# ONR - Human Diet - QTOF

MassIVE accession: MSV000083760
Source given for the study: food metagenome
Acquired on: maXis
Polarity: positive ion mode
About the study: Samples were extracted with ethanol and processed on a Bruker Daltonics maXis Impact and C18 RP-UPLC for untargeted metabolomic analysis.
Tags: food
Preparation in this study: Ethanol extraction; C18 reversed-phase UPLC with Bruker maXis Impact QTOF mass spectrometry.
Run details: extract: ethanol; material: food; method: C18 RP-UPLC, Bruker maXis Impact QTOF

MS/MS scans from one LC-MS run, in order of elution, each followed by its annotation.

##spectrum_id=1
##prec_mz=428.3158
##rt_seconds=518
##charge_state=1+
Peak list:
120.0805 (rel. 100) C8H10N+,
121.0836 (rel. 13),
131.0482 (rel. 4),
133.1015 (rel. 4) C10H13+,
149.0598 (rel. 5) C9H9O2+,
166.0860 (rel. 45) C9H12NO2+,
167.0904 (rel. 7)
Assignment: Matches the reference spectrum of FA 18:2 amide of phenylalanine: C27H41NO3, ion [M+H]+.

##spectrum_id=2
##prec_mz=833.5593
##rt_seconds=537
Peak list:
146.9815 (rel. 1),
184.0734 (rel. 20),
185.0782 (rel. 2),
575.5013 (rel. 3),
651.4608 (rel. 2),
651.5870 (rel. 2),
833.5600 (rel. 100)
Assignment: No annotation.

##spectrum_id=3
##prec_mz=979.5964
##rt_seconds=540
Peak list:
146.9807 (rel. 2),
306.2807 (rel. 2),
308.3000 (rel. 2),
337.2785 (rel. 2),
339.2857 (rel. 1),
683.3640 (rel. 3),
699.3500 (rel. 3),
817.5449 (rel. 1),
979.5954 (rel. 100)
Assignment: Not annotated.

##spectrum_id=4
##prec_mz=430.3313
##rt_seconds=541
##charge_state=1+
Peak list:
103.0555 (rel. 4),
120.0807 (rel. 100) C8H10N+,
121.0838 (rel. 12),
131.0494 (rel. 5) C9H7O+,
149.0608 (rel. 3),
166.0859 (rel. 37) C9H12NO2+,
167.0910 (rel. 4)
Assignment: Ion C27H44NO3+, likely [M+H]+ of C27H43NO3; structure open.

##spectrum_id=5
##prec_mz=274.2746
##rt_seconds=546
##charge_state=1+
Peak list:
85.1001 (rel. 5),
88.0746 (rel. 10),
230.2433 (rel. 6),
256.2643 (rel. 26) C16H34NO+ loss of H2O,
274.2741 (rel. 100) C16H36NO2+ precursor
Assignment: Ion C16H36NO2+, likely [M+H]+ of C16H35NO2; structure open.
Possible structures for C16H35NO2 [M+H]+ (probability): Lauryldiethanolamine, CCCCCCCCCCCCN(CCO)CCO: 0.44 | not listed: 0.56
